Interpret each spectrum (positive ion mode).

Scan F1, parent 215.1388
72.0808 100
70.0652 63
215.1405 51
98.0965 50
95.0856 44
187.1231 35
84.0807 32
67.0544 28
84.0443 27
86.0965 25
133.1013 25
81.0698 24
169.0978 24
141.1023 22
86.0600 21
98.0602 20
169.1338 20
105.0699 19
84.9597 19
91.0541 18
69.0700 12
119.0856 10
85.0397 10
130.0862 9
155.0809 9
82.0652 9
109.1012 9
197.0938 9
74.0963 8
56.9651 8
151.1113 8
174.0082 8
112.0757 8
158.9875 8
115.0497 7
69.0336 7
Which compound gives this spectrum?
No annotation. Retention time: 63 s.

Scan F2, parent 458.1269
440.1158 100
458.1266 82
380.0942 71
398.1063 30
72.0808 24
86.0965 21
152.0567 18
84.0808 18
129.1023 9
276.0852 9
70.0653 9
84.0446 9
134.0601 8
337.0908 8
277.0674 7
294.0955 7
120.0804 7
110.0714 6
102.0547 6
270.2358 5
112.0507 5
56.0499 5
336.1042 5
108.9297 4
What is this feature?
Ion C17H25NNaO12+, likely [M+Na]+ of C17H25NO12; structure open. Estimated probability 0.94. Retention time: 134 s.
Possible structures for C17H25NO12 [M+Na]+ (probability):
0.11 CC(=O)NC1C(OC(C)=O)CC(O)(C(=O)O)OC1C(O)C(COC(C)=O)OC(C)=O
0.07 CC(=O)NC1C(OC(C)=O)CC(O)(C(=O)O)OC1C(OC(C)=O)C(O)COC(C)=O
0.06 CC(=O)NC1C(O)CC(O)(C(=O)O)OC1C(OC(C)=O)C(COC(C)=O)OC(C)=O
0.76 other
Fragment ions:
56.0499 C3H6N+
70.0653 C4H8N+
72.0808 C4H10N+
84.0446 C4H6NO+
84.0808 C5H10N+
86.0965 C5H12N+
102.0547 C4H8NO2+
120.0804 C8H10N+
134.0601 C8H8NO+
276.0852 C12H15NNaO5+
277.0674 C12H14NaO6+
294.0955 C12H17NNaO6+
336.1042 C14H19NNaO7+
337.0908 C16H17O8+
380.0942 C15H19NNaO9+ (C2H6O3 lost)
398.1063 C15H21NNaO10+ (C2H4O2 lost)
440.1158 C17H23NNaO11+ (H2O lost)
458.1266 C17H25NNaO12+ precursor

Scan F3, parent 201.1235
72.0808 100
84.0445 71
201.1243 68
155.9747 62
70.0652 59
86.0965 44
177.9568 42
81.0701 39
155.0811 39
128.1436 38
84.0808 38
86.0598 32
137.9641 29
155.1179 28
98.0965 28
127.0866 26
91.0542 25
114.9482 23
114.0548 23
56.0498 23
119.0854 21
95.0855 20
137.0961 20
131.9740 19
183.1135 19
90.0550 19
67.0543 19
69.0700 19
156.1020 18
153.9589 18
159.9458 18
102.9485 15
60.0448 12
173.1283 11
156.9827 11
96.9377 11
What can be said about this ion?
The ion is C9H17N2O3+. Estimated probability 0.96. Retention time: 136 s.
Fragment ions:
56.0498 C3H6N+
60.0448 C2H6NO+
67.0543 C5H7+
69.0700 C5H9+
70.0652 C4H8N+
72.0808 C4H10N+
81.0701 C6H9+
84.0445 C4H6NO+
84.0808 C5H10N+
86.0598 C4H8NO+
86.0965 C5H12N+
90.0550 C3H8NO2+
91.0542 C7H7+
95.0855 C7H11+
98.0965 C6H12N+
114.0548 C5H8NO2+ (C4H9NO lost)
127.0866 C6H11N2O+ (C3H6O2 lost)
155.0811 C7H11N2O2+ (C2H6O lost)
155.1179 C8H15N2O+ (CH2O2 lost)
156.1020 C8H14NO2+ (CH3NO lost)
173.1283 C8H17N2O2+ (CO lost)
183.1135 C9H15N2O2+ (H2O lost)
201.1243 C9H17N2O3+ precursor

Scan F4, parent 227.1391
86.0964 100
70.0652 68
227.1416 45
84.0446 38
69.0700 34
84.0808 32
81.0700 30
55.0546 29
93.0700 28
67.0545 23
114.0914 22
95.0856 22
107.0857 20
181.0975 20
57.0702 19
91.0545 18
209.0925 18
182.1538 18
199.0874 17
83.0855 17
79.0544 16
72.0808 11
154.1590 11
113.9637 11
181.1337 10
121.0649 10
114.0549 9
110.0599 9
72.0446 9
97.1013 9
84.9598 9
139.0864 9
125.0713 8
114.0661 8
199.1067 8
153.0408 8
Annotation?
Ion C11H19N2O3+, likely [M+H]+ of C11H18N2O3; structure open. Estimated probability 0.85. Retention time: 141 s.
Possible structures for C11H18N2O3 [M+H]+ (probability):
0.19 Amobarbital, CCC1(CCC(C)C)C(=O)N=C(O)NC1=O
0.05 CC(C)CC1NC(=O)C2C(O)CCN2C1=O
0.04 Staphyloamide A, CCC(C)C1NC(=O)C2(O)CCCN2C1=O
0.03 pentobarbital, CCCC(C)C1(CC)C(=O)NC(=O)NC1=O
0.03 cyclo(2-Hydroxy-Pro-Leu), CC(C)CC1NC(=O)C2(O)CCCN2C1=O
0.66 other
Fragment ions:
55.0546 C4H7+
57.0702 C4H9+
67.0545 C5H7+
69.0700 C5H9+
70.0652 C4H8N+
72.0446 C3H6NO+
72.0808 C4H10N+
79.0544 C6H7+
81.0700 C6H9+
83.0855 C6H11+
84.0446 C4H6NO+
84.0808 C5H10N+
86.0964 C5H12N+
91.0545 C7H7+
93.0700 C7H9+
95.0856 C7H11+
97.1013 C7H13+
107.0857 C8H11+
110.0599 C6H8NO+
114.0549 C5H8NO2+
114.0914 C6H12NO+
121.0649 C8H9O+
125.0713 C6H9N2O+
139.0864 C7H11N2O+ (C4H8O2 lost)
181.0975 C9H13N2O2+ (C2H6O lost)
181.1337 C10H17N2O+ (CH2O2 lost)
227.1416 C11H19N2O3+ precursor

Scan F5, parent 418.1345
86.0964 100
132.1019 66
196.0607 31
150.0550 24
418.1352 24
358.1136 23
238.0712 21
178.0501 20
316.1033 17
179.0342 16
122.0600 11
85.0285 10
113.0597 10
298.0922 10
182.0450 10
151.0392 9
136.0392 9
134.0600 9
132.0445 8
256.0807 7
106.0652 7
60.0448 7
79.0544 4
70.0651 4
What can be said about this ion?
The ion is C17H24NO11+. Estimated probability 0.96. Retention time: 152 s.
Fragment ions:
60.0448 C2H6NO+
70.0651 C4H8N+
79.0544 C6H7+
85.0285 C4H5O2+
86.0964 C5H12N+
106.0652 C7H8N+
113.0597 C6H9O2+
122.0600 C7H8NO+
132.0445 C8H6NO+
132.1019 C6H14NO2+
134.0600 C8H8NO+
136.0392 C7H6NO2+
150.0550 C8H8NO2+
151.0392 C8H7O3+
178.0501 C9H8NO3+
179.0342 C9H7O4+
182.0450 C8H8NO4+
196.0607 C9H10NO4+
238.0712 C11H12NO5+
256.0807 C11H14NO6+
298.0922 C13H16NO7+
316.1033 C13H18NO8+
358.1136 C15H20NO9+ (C2H4O2 lost)
418.1352 C17H24NO11+ precursor

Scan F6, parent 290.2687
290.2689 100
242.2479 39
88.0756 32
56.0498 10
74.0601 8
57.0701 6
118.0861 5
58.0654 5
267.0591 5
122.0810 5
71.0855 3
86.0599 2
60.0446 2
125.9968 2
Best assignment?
The ion is C16H36NO3+. Class: Organonitrogen compounds. Estimated probability 0.99. Retention time: 160 s.
Fragment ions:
56.0498 C3H6N+
57.0701 C4H9+
58.0654 C3H8N+
60.0446 C2H6NO+
71.0855 C5H11+
74.0601 C3H8NO+
86.0599 C4H8NO+
88.0756 C4H10NO+
118.0861 C5H12NO2+
122.0810 C4H12NO3+
242.2479 C15H32NO+ (CH4O2 lost)
290.2689 C16H36NO3+ precursor

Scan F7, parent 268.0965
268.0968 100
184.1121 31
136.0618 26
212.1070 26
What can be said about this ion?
The ion is C16H14NO3+. Class: Coumarins and derivatives. Possibly formed in the source. Estimated probability 0.97. Retention time: 168 s.
Fragment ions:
184.1121 C13H14N+ (C3O3 lost)
212.1070 C14H14NO+ (C2O2 lost)
268.0968 C16H14NO3+ precursor

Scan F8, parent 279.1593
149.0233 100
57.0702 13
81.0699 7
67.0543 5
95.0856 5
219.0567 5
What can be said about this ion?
C16H22O4, seen as [M+H]+. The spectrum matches Dibutyl phthalate, C(CCC)OC(=O)c1ccccc1C(=O)OCCCC (MSI level 2). No standard was run, so an isomer is possible. Retention time: 184 s.
Fragment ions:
57.0702 C4H9+
67.0543 C5H7+
81.0699 C6H9+
95.0856 C7H11+
149.0233 C8H5O3+

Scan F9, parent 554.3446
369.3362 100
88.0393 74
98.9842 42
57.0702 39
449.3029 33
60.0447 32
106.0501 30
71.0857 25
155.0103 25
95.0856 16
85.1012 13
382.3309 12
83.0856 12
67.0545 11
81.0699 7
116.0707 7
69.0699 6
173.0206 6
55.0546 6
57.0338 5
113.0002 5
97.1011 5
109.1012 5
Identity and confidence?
Lipid LPS 20:0 (C26H52NO9P, [M+H]+); chains and positions are not fixed. Estimated probability 0.94. Retention time: 201 s.
Fragment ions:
55.0546 C4H7+
57.0338 C3H5O+
57.0702 C4H9+
60.0447 C2H6NO+
67.0545 C5H7+
69.0699 C5H9+
71.0857 C5H11+
81.0699 C6H9+
83.0856 C6H11+
85.1012 C6H13+
88.0393 C3H6NO2+
95.0856 C7H11+
97.1011 C7H13+
98.9842 H4O4P+
106.0501 C3H8NO3+
109.1012 C8H13+
113.0002 CH6O4P+
116.0707 C5H10NO2+
155.0103 C3H8O5P+
173.0206 C3H10O6P+
369.3362 C23H45O3+
382.3309 C23H44NO3+
449.3029 C23H46O6P+

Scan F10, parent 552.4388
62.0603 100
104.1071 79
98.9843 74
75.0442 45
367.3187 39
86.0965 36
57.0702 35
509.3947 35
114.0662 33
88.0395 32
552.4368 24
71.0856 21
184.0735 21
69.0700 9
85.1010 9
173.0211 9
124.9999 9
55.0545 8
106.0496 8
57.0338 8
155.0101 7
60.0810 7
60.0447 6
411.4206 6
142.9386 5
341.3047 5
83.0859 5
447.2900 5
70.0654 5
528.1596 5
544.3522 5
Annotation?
The ion is C29H63NO6P+. Estimated probability 0.98. Retention time: 204 s.
Fragment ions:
55.0545 C4H7+
57.0338 C3H5O+
57.0702 C4H9+
60.0447 C2H6NO+
60.0810 C3H10N+
62.0603 C2H8NO+
69.0700 C5H9+
70.0654 C4H8N+
71.0856 C5H11+
75.0442 C3H7O2+
83.0859 C6H11+
85.1010 C6H13+
86.0965 C5H12N+
88.0395 C3H6NO2+
98.9843 H4O4P+
104.1071 C5H14NO+
106.0496 C3H8NO3+
124.9999 C2H6O4P+
155.0101 C3H8O5P+
173.0211 C3H10O6P+
184.0735 C5H15NO4P+
341.3047 C21H41O3+
411.4206 C27H55O2+
509.3947 C27H58O6P+ (C2H5N lost)
552.4368 C29H63NO6P+ precursor

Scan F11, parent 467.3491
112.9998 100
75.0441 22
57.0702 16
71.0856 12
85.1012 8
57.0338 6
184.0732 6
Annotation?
The ion is C24H52O6P+. Class: Glycerophospholipids. Estimated probability 0.93. Retention time: 207 s.
Fragment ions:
57.0338 C3H5O+
57.0702 C4H9+
71.0856 C5H11+
75.0441 C3H7O2+
85.1012 C6H13+
112.9998 CH6O4P+

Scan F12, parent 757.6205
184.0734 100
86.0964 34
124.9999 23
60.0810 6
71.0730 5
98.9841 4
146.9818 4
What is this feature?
Lipid SM 38:2;O2 (C43H85N2O6P, [M+H]+); chains and positions are not fixed. Estimated probability 0.98. Retention time: 218 s.
Fragment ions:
60.0810 C3H10N+
86.0964 C5H12N+
98.9841 H4O4P+
124.9999 C2H6O4P+
184.0734 C5H15NO4P+

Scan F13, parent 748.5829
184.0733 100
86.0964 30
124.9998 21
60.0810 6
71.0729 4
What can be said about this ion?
PC 33:0, C41H82NO8P, [M+H]+; phosphatidylcholine by its class-specific fragments. Retention time: 222 s.
Fragment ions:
60.0810 C3H10N+
86.0964 C5H12N+
124.9998 C2H6O4P+
184.0733 C5H15NO4P+

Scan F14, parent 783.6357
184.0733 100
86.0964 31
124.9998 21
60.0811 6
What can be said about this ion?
SM 40:3;O2, C45H87N2O6P, [M+H]+; sphingomyelin by its class-specific fragments. Retention time: 222 s.
Fragment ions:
60.0811 C3H10N+
86.0964 C5H12N+
124.9998 C2H6O4P+
184.0733 C5H15NO4P+

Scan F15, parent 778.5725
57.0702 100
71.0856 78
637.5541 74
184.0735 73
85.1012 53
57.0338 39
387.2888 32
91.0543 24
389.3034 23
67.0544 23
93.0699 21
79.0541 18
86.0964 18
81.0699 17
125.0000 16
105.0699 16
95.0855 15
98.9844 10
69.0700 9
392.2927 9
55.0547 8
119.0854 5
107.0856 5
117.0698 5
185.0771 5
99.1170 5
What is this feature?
Ion formula probably C45H81NO7P+. Estimated probability 0.80. Retention time: 247 s.
Fragment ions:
55.0547 C4H7+
57.0338 C3H5O+
57.0702 C4H9+
67.0544 C5H7+
69.0700 C5H9+
71.0856 C5H11+
79.0541 C6H7+
81.0699 C6H9+
85.1012 C6H13+
86.0964 C5H12N+
91.0543 C7H7+
93.0699 C7H9+
95.0855 C7H11+
98.9844 H4O4P+
99.1170 C7H15+
105.0699 C8H9+
107.0856 C8H11+
117.0698 C9H9+
119.0854 C9H11+
125.0000 C2H6O4P+
184.0735 C5H15NO4P+
387.2888 C25H39O3+
392.2927 C20H43NO4P+

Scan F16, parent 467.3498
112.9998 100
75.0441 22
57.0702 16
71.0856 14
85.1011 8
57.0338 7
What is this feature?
The ion is C24H52O6P+. Estimated probability 0.93. Retention time: 250 s.
Fragment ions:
57.0338 C3H5O+
57.0702 C4H9+
71.0856 C5H11+
75.0441 C3H7O2+
85.1011 C6H13+
112.9998 CH6O4P+

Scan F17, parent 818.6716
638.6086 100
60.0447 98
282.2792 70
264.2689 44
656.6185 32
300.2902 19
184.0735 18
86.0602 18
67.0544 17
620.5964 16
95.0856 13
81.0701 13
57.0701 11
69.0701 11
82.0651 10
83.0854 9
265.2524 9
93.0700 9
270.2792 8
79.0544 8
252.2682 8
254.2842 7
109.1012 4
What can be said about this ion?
Ion C46H92NO10+, likely [M+H]+ of C46H91NO10; structure open. Estimated probability 0.98. Retention time: 282 s.
Fragment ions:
57.0701 C4H9+
60.0447 C2H6NO+
67.0544 C5H7+
69.0701 C5H9+
79.0544 C6H7+
81.0701 C6H9+
82.0651 C5H8N+
83.0854 C6H11+
86.0602 C4H8NO+
93.0700 C7H9+
95.0856 C7H11+
109.1012 C8H13+
184.0735 C9H12O4+•
252.2682 C17H34N+
254.2842 C17H36N+
264.2689 C18H34N+
265.2524 C18H33O+
270.2792 C17H36NO+
282.2792 C18H36NO+
300.2902 C18H38NO2+
620.5964 C40H78NO3+
638.6086 C40H80NO4+
656.6185 C40H82NO5+

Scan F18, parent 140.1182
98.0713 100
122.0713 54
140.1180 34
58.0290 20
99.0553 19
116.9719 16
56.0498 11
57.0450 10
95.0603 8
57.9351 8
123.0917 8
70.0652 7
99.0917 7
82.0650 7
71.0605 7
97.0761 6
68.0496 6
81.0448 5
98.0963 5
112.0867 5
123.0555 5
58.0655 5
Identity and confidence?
The ion is C7H14N3+. Estimated probability 1.00. Retention time: 319 s.
Fragment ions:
56.0498 C3H6N+ (C4H8N2 lost)
57.0450 C2H5N2+ (C5H9N lost)
58.0655 C3H8N+ (C4H6N2 lost)
68.0496 C4H6N+ (C3H8N2 lost)
70.0652 C4H8N+ (C3H6N2 lost)
71.0605 C3H7N2+ (C4H7N lost)
81.0448 C4H5N2+ (C3H9N lost)
82.0650 C5H8N+ (C2H6N2 lost)
95.0603 C5H7N2+ (C2H7N lost)
97.0761 C5H9N2+ (C2H5N lost)
98.0713 C4H8N3+ (C3H6 lost)
98.0963 C6H12N+ (CH2N2 lost)
99.0917 C5H11N2+ (C2H3N lost)
112.0867 C5H10N3+ (C2H4 lost)
123.0917 C7H11N2+ (NH3 lost)
140.1180 C7H14N3+ precursor

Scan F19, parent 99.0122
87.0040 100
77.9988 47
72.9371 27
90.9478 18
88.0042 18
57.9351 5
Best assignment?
No annotation. Retention time: 388 s.

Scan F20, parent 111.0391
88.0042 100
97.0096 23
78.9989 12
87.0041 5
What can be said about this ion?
Unassigned. Retention time: 395 s.

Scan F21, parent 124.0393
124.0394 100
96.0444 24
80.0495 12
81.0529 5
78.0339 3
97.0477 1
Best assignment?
The ion is C6H6NO2+. Estimated probability 1.00. Retention time: 410 s.
Fragment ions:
78.0339 C5H4N+ (CH2O2 lost)
80.0495 C5H6N+ (CO2 lost)
96.0444 C5H6NO+ (CO lost)
124.0394 C6H6NO2+ precursor

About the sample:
Instrument: Q Exactive
Study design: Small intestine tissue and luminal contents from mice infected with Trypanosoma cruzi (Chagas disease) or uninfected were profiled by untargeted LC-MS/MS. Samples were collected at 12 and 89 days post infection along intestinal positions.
This injection: method: C8 reverse phase, positive mode, Q Exactive ddMS2; run type: blank
Study: Mice GIMap Small-Intestine Positive
